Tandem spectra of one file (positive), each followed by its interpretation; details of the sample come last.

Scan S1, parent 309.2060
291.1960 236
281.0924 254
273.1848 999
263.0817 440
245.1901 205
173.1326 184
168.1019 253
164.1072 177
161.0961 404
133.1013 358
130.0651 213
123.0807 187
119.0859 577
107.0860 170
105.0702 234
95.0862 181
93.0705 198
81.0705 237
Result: Composition C18H29O4+; not identified further. Elutes at 4.1 min.
Assigned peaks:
  81.0705 C6H9+
  93.0705 C7H9+
  95.0862 C7H11+
  105.0702 C8H9+
  107.0860 C8H11+
  119.0859 C9H11+
  123.0807 C8H11O+
  133.1013 C10H13+
  161.0961 C11H13O+
  173.1326 C13H17+
  245.1901 C17H25O+ (CH2O2 + H2O lost)
  273.1848 C18H25O2+ (2 H2O lost)
  291.1960 C18H27O3+ (H2O lost)

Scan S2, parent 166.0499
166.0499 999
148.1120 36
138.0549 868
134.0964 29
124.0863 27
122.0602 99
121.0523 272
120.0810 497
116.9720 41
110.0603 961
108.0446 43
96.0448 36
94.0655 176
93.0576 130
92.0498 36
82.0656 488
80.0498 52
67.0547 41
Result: Composition C8H8NO3+; not identified further. Elutes at 4.1 min.
Assigned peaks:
  67.0547 C5H7+ (C3HNO3 lost)
  80.0498 C5H6N+ (C3H2O3 lost)
  82.0656 C5H8N+ (C3O3 lost)
  93.0576 C6H7N+•
  94.0655 C6H8N+ (C2O3 lost)
  108.0446 C6H6NO+ (C2H2O2 lost)
  110.0603 C6H8NO+ (C2O2 lost)
  121.0523 C7H7NO+•
  122.0602 C7H8NO+ (CO2 lost)
  138.0549 C7H8NO2+ (CO lost)
  166.0499 precursor

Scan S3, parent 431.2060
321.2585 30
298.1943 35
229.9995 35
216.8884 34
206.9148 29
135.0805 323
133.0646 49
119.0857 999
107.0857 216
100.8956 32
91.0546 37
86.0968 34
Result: Composition C24H31O7+; not identified further. Elutes at 4.1 min.
Assigned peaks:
  107.0857 C8H11+
  119.0857 C9H11+
  133.0646 C9H9O+
  135.0805 C9H11O+

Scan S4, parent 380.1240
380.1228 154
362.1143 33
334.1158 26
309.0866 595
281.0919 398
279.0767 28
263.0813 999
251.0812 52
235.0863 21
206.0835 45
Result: Likely formula C20H17N3O5 ([M+H]+, ion C20H18N3O5+). Elutes at 4.2 min.
Assigned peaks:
  251.0812 C15H11N2O2+
  263.0813 C16H11N2O2+
  281.0919 C16H13N2O3+ (C4H5NO2 lost)
  380.1228 precursor
Structure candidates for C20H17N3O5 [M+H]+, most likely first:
  CC(NC(=O)c1cc2c([nH]c3ccccc32)c(-c2ccc(CO)o2)n1)C(=O)O (in silico) 0.20
  other 0.80

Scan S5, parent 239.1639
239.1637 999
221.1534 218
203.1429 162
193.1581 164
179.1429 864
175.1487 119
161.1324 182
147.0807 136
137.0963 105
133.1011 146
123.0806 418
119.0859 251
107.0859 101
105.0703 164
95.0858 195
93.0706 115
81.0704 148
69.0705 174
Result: Composition C14H23O3+; not identified further. Elutes at 4.2 min.
Assigned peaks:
  69.0705 C5H9+
  81.0704 C6H9+
  93.0706 C7H9+
  95.0858 C7H11+
  105.0703 C8H9+
  107.0859 C8H11+
  119.0859 C9H11+
  123.0806 C8H11O+
  133.1011 C10H13+
  137.0963 C9H13O+
  161.1324 C12H17+ (C2H6O3 lost)
  175.1487 C13H19+ (CH2O2 + H2O lost)
  179.1429 C12H19O+ (C2H4O2 lost)
  203.1429 C14H19O+ (2 H2O lost)
  221.1534 C14H21O2+ (H2O lost)
  239.1637 precursor

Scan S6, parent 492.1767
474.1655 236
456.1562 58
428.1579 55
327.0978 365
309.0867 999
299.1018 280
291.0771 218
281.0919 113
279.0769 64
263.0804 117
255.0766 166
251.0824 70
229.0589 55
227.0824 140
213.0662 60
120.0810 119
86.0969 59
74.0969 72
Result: Likely formula C26H25N3O7 ([M+H]+, ion C26H26N3O7+). Class: Carboxylic acids and derivatives. Elutes at 4.2 min.
Assigned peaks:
  74.0969 C4H12N+
  86.0969 C5H12N+
  120.0810 C8H10N+
  213.0662 C12H9N2O2+
  227.0824 C13H11N2O2+
  251.0824 C15H11N2O2+
  255.0766 C14H11N2O3+
  263.0804 C13H13NO5+•
  279.0769 C16H11N2O3+
  281.0919 C16H13N2O3+
  291.0771 C17H11N2O3+
  309.0867 C17H13N2O4+
  327.0978 C17H15N2O5+
  456.1562 C26H22N3O5+ (2 H2O lost)

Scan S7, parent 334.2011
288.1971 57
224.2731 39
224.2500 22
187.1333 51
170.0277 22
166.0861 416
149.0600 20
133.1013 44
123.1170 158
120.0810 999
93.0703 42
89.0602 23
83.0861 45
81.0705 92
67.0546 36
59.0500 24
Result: Likely formula C19H27NO4 ([M+H]+, ion C19H28NO4+). Class: Carboxylic acids and derivatives. Elutes at 4.2 min.
Assigned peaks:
  81.0705 C6H9+
  83.0861 C6H11+
  93.0703 C7H9+
  120.0810 C8H10N+
  123.1170 C9H15+
  133.1013 C10H13+
  166.0861 C9H12NO2+
  187.1333 C10H19O3+
  288.1971 C18H26NO2+ (CH2O2 lost)
Structure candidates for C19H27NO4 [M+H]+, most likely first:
  CC(=O)CCCCCCCC(=O)NC(Cc1ccccc1)C(=O)O (in silico) 0.19
  other 0.81

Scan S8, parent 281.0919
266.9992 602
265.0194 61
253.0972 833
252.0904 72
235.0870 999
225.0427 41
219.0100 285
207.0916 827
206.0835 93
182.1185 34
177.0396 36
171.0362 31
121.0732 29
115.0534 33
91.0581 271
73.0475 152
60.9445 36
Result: Likely formula C16H12N2O3 ([M+H]+, ion C16H13N2O3+). Elutes at 4.2 min.
Assigned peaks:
  207.0916 C14H11N2+ (C2H2O3 lost)
  235.0870 C15H11N2O+ (CH2O2 lost)
  253.0972 C15H13N2O2+ (CO lost)

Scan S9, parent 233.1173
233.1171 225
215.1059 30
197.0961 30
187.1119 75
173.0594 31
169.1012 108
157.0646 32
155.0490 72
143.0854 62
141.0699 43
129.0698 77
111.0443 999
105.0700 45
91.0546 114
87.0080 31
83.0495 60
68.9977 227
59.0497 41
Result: Composition C14H17O3+; not identified further. Elutes at 4.2 min.
Assigned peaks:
  59.0497 C3H7O+
  68.9977 C3HO2+
  83.0495 C5H7O+
  91.0546 C7H7+
  105.0700 C8H9+
  111.0443 C6H7O2+
  129.0698 C10H9+
  141.0699 C11H9+ (C3H8O3 lost)
  143.0854 C11H11+ (C3H6O3 lost)
  155.0490 C11H7O+ (C3H10O2 lost)
  169.1012 C13H13+ (CH2O2 + H2O lost)
  187.1119 C13H15O+ (CH2O2 lost)
  233.1171 precursor

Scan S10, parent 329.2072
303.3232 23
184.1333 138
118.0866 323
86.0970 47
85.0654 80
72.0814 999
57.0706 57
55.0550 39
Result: Likely formula C16H28N2O5 ([M+H]+, ion C16H29N2O5+). Class: Carboxylic acids and derivatives. Elutes at 4.2 min.
Assigned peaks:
  57.0706 C4H9+
  72.0814 C4H10N+
  85.0654 C5H9O+
  86.0970 C5H12N+
  118.0866 C5H12NO2+
  184.1333 C10H18NO2+
Structure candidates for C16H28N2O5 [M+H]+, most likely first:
  CC(C)CC(=O)C(=O)NC(C(=O)NC(C(=O)O)C(C)C)C(C)C (in silico) 0.10
  other 0.90

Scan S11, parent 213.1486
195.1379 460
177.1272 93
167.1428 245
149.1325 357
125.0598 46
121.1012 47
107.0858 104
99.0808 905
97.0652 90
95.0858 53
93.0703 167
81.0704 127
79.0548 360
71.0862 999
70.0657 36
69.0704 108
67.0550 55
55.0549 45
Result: Composition C12H21O3+; not identified further. Elutes at 4.2 min.
Assigned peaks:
  55.0549 C4H7+
  67.0550 C5H7+
  69.0704 C5H9+
  71.0862 C5H11+
  79.0548 C6H7+
  81.0704 C6H9+
  93.0703 C7H9+
  95.0858 C7H11+
  97.0652 C6H9O+
  99.0808 C6H11O+
  107.0858 C8H11+
  121.1012 C9H13+ (C3H8O3 lost)
  125.0598 C7H9O2+ (C5H12O lost)
  149.1325 C11H17+ (CH2O2 + H2O lost)
  167.1428 C11H19O+ (CH2O2 lost)
  177.1272 C12H17O+ (2 H2O lost)
  195.1379 C12H19O2+ (H2O lost)

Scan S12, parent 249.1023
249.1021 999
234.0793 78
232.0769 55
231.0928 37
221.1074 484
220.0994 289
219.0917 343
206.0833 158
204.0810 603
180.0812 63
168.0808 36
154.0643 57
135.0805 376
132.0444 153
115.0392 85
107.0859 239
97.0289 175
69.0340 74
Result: Composition C16H13N2O+; not identified further. Class: Benzazepines. Elutes at 4.3 min.
Assigned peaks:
  69.0340 C4H5O+
  132.0444 C8H6NO+
  168.0808 C12H10N+ (C4H3NO lost)
  180.0812 C13H10N+ (C3H3NO lost)
  204.0810 C15H10N+ (CH3NO lost)
  219.0917 C15H11N2+ (CH2O lost)
  220.0994 C15H12N2+•
  221.1074 C15H13N2+ (CO lost)
  231.0928 C16H11N2+ (H2O lost)
  232.0769 C16H10NO+ (NH3 lost)
  234.0793 C15H10N2O+•
  249.1021 precursor

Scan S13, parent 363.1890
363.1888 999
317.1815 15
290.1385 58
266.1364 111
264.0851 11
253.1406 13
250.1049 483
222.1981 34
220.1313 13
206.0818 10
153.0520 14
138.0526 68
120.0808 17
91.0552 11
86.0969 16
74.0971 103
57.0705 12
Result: Likely formula C17H28N2O5 ([M+Na]+, ion C17H28N2NaO5+). Class: Carboxylic acids and derivatives. Elutes at 4.3 min.
Assigned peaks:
  74.0971 C4H12N+
  138.0526 C5H9NNaO2+
  250.1049 C11H17NNaO4+
  266.1364 C12H21NNaO4+ (C5H7NO lost)
  290.1385 C16H20NO4+ (CH8NNaO lost)
  363.1888 precursor

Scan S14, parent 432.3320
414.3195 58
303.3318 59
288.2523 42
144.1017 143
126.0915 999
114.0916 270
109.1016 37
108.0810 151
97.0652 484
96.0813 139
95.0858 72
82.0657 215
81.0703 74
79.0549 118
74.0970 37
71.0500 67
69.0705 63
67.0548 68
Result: Best ion formula, uncertain: C23H46NO6+. Elutes at 4.4 min.
Assigned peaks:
  67.0548 C5H7+
  69.0705 C5H9+
  71.0500 C4H7O+
  79.0549 C6H7+
  81.0703 C6H9+
  95.0858 C7H11+
  97.0652 C6H9O+

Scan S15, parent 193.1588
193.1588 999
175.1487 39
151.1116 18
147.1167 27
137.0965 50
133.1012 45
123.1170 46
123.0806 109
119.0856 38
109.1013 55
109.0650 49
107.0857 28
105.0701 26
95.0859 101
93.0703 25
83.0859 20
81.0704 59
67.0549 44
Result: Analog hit: 12-Hydroxy lauric acid | O=C(O)CCCCCCCCCCCO | [M+H-2H2O]+ | delta +12.0000 | +C. That gives C13H21O+. The link is tentative. Elutes at 4.4 min.
Assigned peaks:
  67.0549 C5H7+
  81.0704 C6H9+
  83.0859 C6H11+
  93.0703 C7H9+
  95.0859 C7H11+ (C6H10O lost)
  105.0701 C8H9+ (C5H12O lost)
  107.0857 C8H11+ (C5H10O lost)
  109.0650 C7H9O+ (C6H12 lost)
  109.1013 C8H13+ (C5H8O lost)
  119.0856 C9H11+ (C4H10O lost)
  123.0806 C8H11O+ (C5H10 lost)
  123.1170 C9H15+ (C4H6O lost)
  133.1012 C10H13+ (C3H8O lost)
  137.0965 C9H13O+ (C4H8 lost)
  147.1167 C11H15+ (C2H6O lost)
  151.1116 C10H15O+ (C3H6 lost)
  175.1487 C13H19+ (H2O lost)
  193.1588 precursor

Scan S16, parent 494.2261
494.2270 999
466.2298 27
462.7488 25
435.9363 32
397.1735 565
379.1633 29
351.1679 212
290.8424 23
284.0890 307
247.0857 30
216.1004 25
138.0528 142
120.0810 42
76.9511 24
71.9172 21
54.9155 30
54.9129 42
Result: Likely formula C25H33N3O6 ([M+Na]+, ion C25H33N3NaO6+). Elutes at 4.4 min.
Assigned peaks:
  120.0810 C8H10N+
  138.0528 C5H9NNaO2+
  216.1004 C11H15NNaO2+
  247.0857 C14H12N2NaO+
  351.1679 C19H24N2NaO3+
  379.1633 C20H24N2NaO4+
  397.1735 C20H26N2NaO5+ (C5H7NO lost)
  494.2270 precursor

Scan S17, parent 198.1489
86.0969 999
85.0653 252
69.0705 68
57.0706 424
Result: Composition C11H20NO2+; not identified further. Class: Carboxylic acids and derivatives. Elutes at 4.4 min.
Assigned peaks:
  57.0706 C4H9+
  69.0705 C5H9+
  85.0653 C5H9O+
  86.0969 C5H12N+

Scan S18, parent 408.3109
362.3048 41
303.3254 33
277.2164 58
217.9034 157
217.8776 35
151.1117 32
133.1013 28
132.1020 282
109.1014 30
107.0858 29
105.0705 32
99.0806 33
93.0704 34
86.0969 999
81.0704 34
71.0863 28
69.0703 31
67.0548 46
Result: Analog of FA 16:2 amide of leucine; mass difference +42.0106, +C2H2O. That gives C24H41NO4 ([M+H]+). The link is tentative. Elutes at 4.5 min.
Assigned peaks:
  67.0548 C5H7+
  69.0703 C5H9+
  71.0863 C5H11+
  81.0704 C6H9+
  86.0969 C5H12N+
  93.0704 C7H9+
  99.0806 C6H11O+
  105.0705 C8H9+
  107.0858 C8H11+
  109.1014 C8H13+
  132.1020 C6H14NO2+
  133.1013 C10H13+
  151.1117 C10H15O+
  277.2164 C18H29O2+

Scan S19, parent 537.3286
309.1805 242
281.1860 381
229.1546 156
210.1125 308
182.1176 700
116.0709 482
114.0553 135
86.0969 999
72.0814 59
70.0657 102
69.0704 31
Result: Likely formula C27H44N4O7 ([M+H]+, ion C27H45N4O7+). Class: Carboxylic acids and derivatives. Elutes at 4.5 min.
Assigned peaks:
  70.0657 C4H8N+
  72.0814 C4H10N+
  86.0969 C5H12N+
  114.0553 C5H8NO2+
  116.0709 C5H10NO2+
  182.1176 C10H16NO2+
  210.1125 C11H16NO3+
  229.1546 C11H21N2O3+
  281.1860 C15H25N2O3+

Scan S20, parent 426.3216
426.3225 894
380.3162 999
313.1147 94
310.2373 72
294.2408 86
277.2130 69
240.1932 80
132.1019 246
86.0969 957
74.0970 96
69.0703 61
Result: Likely formula C24H43NO5 ([M+H]+, ion C24H44NO5+). Class: Carboxylic acids and derivatives. Elutes at 4.5 min.
Assigned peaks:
  69.0703 C5H9+
  74.0970 C4H12N+
  86.0969 C5H12N+
  132.1019 C6H14NO2+
  380.3162 C23H42NO3+ (CH2O2 lost)
  426.3225 precursor

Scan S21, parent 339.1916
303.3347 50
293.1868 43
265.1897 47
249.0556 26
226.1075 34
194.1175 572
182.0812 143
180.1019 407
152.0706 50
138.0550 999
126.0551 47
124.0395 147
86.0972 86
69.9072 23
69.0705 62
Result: Likely formula C17H26N2O5 ([M+H]+, ion C17H27N2O5+). Class: Carboxylic acids and derivatives. Elutes at 4.5 min.
Assigned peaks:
  69.0705 C5H9+
  86.0972 C5H12N+
  124.0395 C6H6NO2+
  126.0551 C6H8NO2+
  138.0550 C7H8NO2+
  152.0706 C8H10NO2+
  180.1019 C10H14NO2+
  182.0812 C9H12NO3+
  194.1175 C11H16NO2+
  293.1868 C16H25N2O3+ (CH2O2 lost)

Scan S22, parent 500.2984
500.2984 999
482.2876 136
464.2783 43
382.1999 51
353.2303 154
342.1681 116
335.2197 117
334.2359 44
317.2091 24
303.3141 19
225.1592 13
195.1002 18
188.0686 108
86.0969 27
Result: Likely formula C27H43NO6 ([M+Na]+, ion C27H43NNaO6+). Class: Carboxylic acids and derivatives. Elutes at 4.5 min.
Assigned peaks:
  86.0969 C5H12N+
  188.0686 C9H11NNaO2+
  195.1002 C9H16NaO3+
  317.2091 C18H30NaO3+
  334.2359 C18H33NNaO3+
  335.2197 C18H32NaO4+
  342.1681 C18H25NNaO4+
  353.2303 C18H34NaO5+
  382.1999 C21H29NNaO4+
  482.2876 C27H41NNaO5+ (H2O lost)
  500.2984 precursor

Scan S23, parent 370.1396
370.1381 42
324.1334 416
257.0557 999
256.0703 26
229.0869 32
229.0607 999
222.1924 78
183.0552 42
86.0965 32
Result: Likely formula C19H19N3O5 ([M+H]+, ion C19H20N3O5+). Class: Carboxylic acids and derivatives. Elutes at 4.5 min.
Assigned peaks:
  183.0552 C11H7N2O+
  229.0607 C12H9N2O3+
  257.0557 C13H9N2O4+
  370.1381 precursor

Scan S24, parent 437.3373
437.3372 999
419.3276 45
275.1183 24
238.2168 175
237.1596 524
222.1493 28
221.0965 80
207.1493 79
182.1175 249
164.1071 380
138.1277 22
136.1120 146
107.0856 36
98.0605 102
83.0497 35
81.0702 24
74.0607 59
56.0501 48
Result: Likely formula C25H44N2O4 ([M+H]+, ion C25H45N2O4+). Elutes at 4.5 min.
Assigned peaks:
  56.0501 C3H6N+
  74.0607 C3H8NO+
  81.0702 C6H9+
  83.0497 C5H7O+
  98.0605 C5H8NO+
  107.0856 C8H11+
  136.1120 C9H14N+
  138.1277 C9H16N+
  164.1071 C10H14NO+
  182.1175 C10H16NO2+
  207.1493 C12H19N2O+
  221.0965 C16H13O+
  222.1493 C13H20NO2+
  237.1596 C13H21N2O2+
  238.2168 C15H28NO+
  419.3276 C25H43N2O3+ (H2O lost)
  437.3372 precursor

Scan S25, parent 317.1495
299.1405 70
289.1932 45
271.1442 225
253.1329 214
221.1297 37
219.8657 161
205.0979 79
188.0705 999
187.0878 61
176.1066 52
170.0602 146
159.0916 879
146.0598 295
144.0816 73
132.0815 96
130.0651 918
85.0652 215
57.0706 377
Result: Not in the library, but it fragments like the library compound (CCC(=O)NC(Cc1c[nH]c2ccccc12)C(=O)O) offset by +56.0262 = +C3H4O. Ion C17H21N2O4+, neutral C17H20N2O4. The formula is firmer than the structure. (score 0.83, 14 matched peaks). Elutes at 4.6 min.
Assigned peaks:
  130.0651 C9H8N+
  132.0815 C9H10N+
  144.0816 C10H10N+
  146.0598 C9H8NO+
  159.0916 C10H11N2+
  170.0602 C11H8NO+
  187.0878 C11H11N2O+
  188.0705 C11H10NO2+
  205.0979 C11H13N2O2+
  271.1442 C16H19N2O2+ (CH2O2 lost)
  299.1405 C17H19N2O3+ (H2O lost)

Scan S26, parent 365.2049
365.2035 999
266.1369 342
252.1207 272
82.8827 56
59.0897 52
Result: Composition C17H30N2NaO5+; not identified further. Class: Carboxylic acids and derivatives. Elutes at 4.6 min.
Assigned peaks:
  252.1207 C11H19NNaO4+
  266.1369 C12H21NNaO4+ (C5H9NO lost)
  365.2035 precursor
Structure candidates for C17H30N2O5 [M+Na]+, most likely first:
  CCCCCC=CC(=O)NC(CC(C)C)C(=O)NC(CO)C(=O)O (in silico) 0.10
  other 0.90

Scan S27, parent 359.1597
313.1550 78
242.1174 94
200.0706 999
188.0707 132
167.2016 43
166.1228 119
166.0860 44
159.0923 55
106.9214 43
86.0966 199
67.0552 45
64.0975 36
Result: Likely formula C19H22N2O5 ([M+H]+, ion C19H23N2O5+). Elutes at 4.6 min.
Assigned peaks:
  67.0552 C5H7+
  86.0966 C5H12N+
  159.0923 C10H11N2+
  166.0860 C9H12NO2+
  166.1228 C10H16NO+
  188.0707 C11H10NO2+
  200.0706 C12H10NO2+
  242.1174 C15H16NO2+
  313.1550 C18H21N2O3+ (CH2O2 lost)

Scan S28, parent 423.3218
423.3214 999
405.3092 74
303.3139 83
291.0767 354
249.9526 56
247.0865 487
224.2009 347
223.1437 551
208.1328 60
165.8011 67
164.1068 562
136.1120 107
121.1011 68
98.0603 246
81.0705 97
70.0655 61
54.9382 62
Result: Composition C24H43N2O4+; not identified further. Elutes at 4.6 min.
Assigned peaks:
  70.0655 C4H8N+
  81.0705 C6H9+
  98.0603 C5H8NO+
  121.1011 C9H13+
  136.1120 C9H14N+
  164.1068 C10H14NO+
  208.1328 C12H18NO2+
  223.1437 C12H19N2O2+
  224.2009 C14H26NO+
  423.3214 precursor

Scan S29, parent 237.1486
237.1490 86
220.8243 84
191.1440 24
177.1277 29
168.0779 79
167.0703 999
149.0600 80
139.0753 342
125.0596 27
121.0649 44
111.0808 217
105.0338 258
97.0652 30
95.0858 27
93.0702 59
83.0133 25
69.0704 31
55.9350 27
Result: Composition C14H21O3+; not identified further. Elutes at 4.6 min.
Assigned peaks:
  93.0702 C7H9+
  105.0338 C7H5O+
  111.0808 C7H11O+
  121.0649 C8H9O+
  139.0753 C8H11O2+ (C6H10O lost)
  149.0600 C9H9O2+ (C5H12O lost)
  167.0703 C9H11O3+ (C5H10 lost)
  237.1490 precursor

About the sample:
Organisms in the study include: Botrytis cinerea, Bacillus subtilis
MS platform: Q Exactive HF
Method: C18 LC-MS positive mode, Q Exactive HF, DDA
Project: Botrytis-Bacillus - Interaction
Accession: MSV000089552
